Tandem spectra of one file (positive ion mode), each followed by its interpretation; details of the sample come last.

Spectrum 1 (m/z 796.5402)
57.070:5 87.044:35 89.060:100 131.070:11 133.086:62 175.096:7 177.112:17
C40H78NO14+; most likely C40H74O14 as [M+NH4]+. No structure assigned. Class: Benzene and substituted derivatives. Observed at 354 s.
Chance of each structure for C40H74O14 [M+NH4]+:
  Triton X-100.13, CC(C)(C)CC(C)(C)c1ccc(OCCOCCOCCOCCOCCOCCOCCOCCOCCOCCOCCOCCOCCO)cc1 (0.48)
  CCCCCCCCc1ccc(OCCOCCOCCOCCOCCOCCOCCOCCOCCOCCOCCOCCOCCO)cc1 (0.15)
  none of these (0.37)
Assigned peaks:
  57.070 = C4H9+
  87.044 = C4H7O2+
  89.060 = C4H9O2+
  131.070 = C6H11O3+
  133.086 = C6H13O3+
  175.096 = C8H15O4+
  177.112 = C8H17O4+

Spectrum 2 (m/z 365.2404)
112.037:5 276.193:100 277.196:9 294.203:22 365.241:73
C18H34N2NaO4+; most likely C18H34N2O4 as [M+Na]+. No structure assigned. Class: Carboxylic acids and derivatives. Observed at 347 s.
Chance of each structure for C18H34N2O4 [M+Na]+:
  CCCCCCCCCCCC(=O)N(C)CC(=O)NC(C)C(=O)O (in silico) (0.16)
  none of these (0.84)
Assigned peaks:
  112.037 = C3H7NNaO2+
  276.193 = C15H27NNaO2+
  294.203 = C15H29NNaO3+
  365.241 = C18H34N2NaO4+ precursor

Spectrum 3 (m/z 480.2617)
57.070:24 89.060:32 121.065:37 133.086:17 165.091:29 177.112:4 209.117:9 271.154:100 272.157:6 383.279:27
C22H42NO8S+; most likely C22H38O8S as [M+NH4]+. No structure assigned. Class: Benzene and substituted derivatives. Observed at 350 s.
Chance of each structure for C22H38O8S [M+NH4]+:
  CC(C)(C)CC(C)(C)c1ccc(OCCOCCOCCOCCOS(=O)(=O)O)cc1 (in silico) (0.22)
  none of these (0.78)
Assigned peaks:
  57.070 = C4H9+
  89.060 = C4H9O2+
  121.065 = C8H9O+
  133.086 = C6H13O3+
  165.091 = C10H13O2+
  177.112 = C8H17O4+
  209.117 = C12H17O3+
  271.154 = C14H23O5+
  383.279 = C22H39O5+

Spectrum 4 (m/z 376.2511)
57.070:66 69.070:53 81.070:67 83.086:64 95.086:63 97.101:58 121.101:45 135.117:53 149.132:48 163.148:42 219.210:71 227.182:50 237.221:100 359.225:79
C19H38NO4S+; most likely C19H37NO4S as [M+H]+. No structure assigned. Observed at 349 s.
Assigned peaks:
  57.070 = C4H9+
  69.070 = C5H9+
  81.070 = C6H9+
  83.086 = C6H11+
  95.086 = C7H11+
  97.101 = C7H13+
  121.101 = C9H13+
  135.117 = C10H15+
  149.132 = C11H17+
  163.148 = C12H19+
  219.210 = C16H27+
  227.182 = C14H27S+
  237.221 = C16H29O+
  359.225 = C19H35O4S+

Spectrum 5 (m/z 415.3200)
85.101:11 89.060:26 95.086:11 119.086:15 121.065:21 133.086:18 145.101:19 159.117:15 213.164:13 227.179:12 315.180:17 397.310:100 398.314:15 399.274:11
Composition C27H43O3+; not identified further. Class: Steroids and steroid derivatives. Observed at 349 s.
Assigned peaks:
  85.101 = C6H13+
  95.086 = C7H11+
  119.086 = C9H11+
  121.065 = C8H9O+
  145.101 = C11H13+
  159.117 = C12H15+
  213.164 = C16H21+
  227.179 = C17H23+
  397.310 = C27H41O2+

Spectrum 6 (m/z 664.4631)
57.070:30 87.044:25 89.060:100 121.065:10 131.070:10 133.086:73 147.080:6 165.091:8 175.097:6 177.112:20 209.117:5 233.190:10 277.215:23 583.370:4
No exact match. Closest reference: Nonoxynol-9, CCCCCCCCCc1ccc(OCCOCCOCCOCCOCCOCCOCCOCCOCCO)cc1 ([M+NH4]+ 634.4525), shifted by +30.0106 (+CH2O). Formula C34H62O11, [M+NH4]+. Treat the relationship as a lead only. Observed at 356 s.
Assigned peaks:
  57.070 = C4H9+
  87.044 = C4H7O2+
  89.060 = C4H9O2+
  121.065 = C8H9O+
  131.070 = C6H11O3+
  133.086 = C6H13O3+
  147.080 = C10H11O+
  165.091 = C10H13O2+
  175.097 = C8H15O4+
  177.112 = C8H17O4+
  209.117 = C12H17O3+
  277.215 = C18H29O2+

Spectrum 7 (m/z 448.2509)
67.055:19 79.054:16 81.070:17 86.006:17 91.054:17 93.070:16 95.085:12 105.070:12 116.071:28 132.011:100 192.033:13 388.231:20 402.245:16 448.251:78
C25H38NO4S+ fits the precursor and fragments; [M+H]+ of C25H37NO4S. Structure not assigned. Observed at 346 s.
Assigned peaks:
  67.055 = C5H7+
  79.054 = C6H7+
  81.070 = C6H9+
  86.006 = C3H4NS+
  91.054 = C7H7+
  93.070 = C7H9+
  95.085 = C7H11+
  105.070 = C8H9+
  116.071 = C5H10NO2+
  132.011 = C4H6NO2S+
  192.033 = C6H10NO4S+
  388.231 = C23H34NO2S+
  402.245 = C24H36NO2S+
  448.251 = C25H38NO4S+ precursor

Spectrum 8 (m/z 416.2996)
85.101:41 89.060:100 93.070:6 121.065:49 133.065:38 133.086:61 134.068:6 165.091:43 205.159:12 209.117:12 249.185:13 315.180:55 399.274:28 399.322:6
C22H42NO6+; most likely C22H38O6 as [M+NH4]+. No structure assigned. Observed at 351 s.
Assigned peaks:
  85.101 = C6H13+
  93.070 = C7H9+
  121.065 = C8H9O+
  133.065 = C9H9O+
  165.091 = C10H13O2+
  205.159 = C14H21O+
  209.117 = C12H17O3+
  315.180 = C16H27O6+
  399.274 = C22H39O6+

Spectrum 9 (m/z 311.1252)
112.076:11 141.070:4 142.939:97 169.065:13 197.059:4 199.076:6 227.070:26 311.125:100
No annotation. Observed at 348 s.

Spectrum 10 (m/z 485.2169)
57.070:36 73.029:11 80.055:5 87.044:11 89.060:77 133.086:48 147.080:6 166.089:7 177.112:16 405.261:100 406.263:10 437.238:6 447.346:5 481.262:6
C22H38NaO8S+; most likely C22H38O8S as [M+Na]+. No structure assigned. Class: Benzene and substituted derivatives. Another ion of the same compound would help confirm this. Observed at 351 s.
Assigned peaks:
  57.070 = C4H9+
  73.029 = C3H5O2+
  87.044 = C4H7O2+
  89.060 = C4H9O2+
  133.086 = C6H13O3+
  147.080 = C10H11O+
  177.112 = C8H17O4+
  405.261 = C22H38NaO5+

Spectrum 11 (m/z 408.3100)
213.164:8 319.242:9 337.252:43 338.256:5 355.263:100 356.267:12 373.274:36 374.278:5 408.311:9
Composition C24H42NO4+; not identified further. Class: Steroids and steroid derivatives. Observed at 346 s.
Assigned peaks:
  213.164 = C16H21+
  319.242 = C24H31+
  337.252 = C24H33O+
  355.263 = C24H35O2+
  373.274 = C24H37O3+
  408.311 = C24H42NO4+ precursor

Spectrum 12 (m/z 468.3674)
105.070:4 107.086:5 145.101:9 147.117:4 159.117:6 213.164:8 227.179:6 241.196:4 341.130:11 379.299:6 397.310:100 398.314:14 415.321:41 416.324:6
Putatively trihydroxycholestanoic acid (C27H46O5, [M+NH4]+): CC(CCCC(C)C1CCC2C3C(O)CC4CC(O)CCC4(C)C3CC(O)C12C)C(=O)O. Belongs to Steroids and steroid derivatives. Observed at 348 s.
Assigned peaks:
  105.070 = C8H9+
  107.086 = C8H11+
  145.101 = C11H13+
  147.117 = C11H15+
  159.117 = C12H15+
  213.164 = C16H21+
  227.179 = C17H23+
  241.196 = C18H25+
  379.299 = C27H39O+
  397.310 = C27H41O2+
  415.321 = C27H43O3+

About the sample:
Organism or sample type: Homo sapiens
Acquired on: Q Exactive
Study design: Human stool samples were stored either dry or in buffer to optimise fecal metabolomics sample handling. Paired samples from the same specimens were compared between the two storage conditions, alongside blanks, washes and standard mixes.
Treatment: stored in buffer
Material: stool
Method: C18 RP UHPLC positive, Q Exactive
Project: Neurogerm Core buffer-stored samples.
Tags: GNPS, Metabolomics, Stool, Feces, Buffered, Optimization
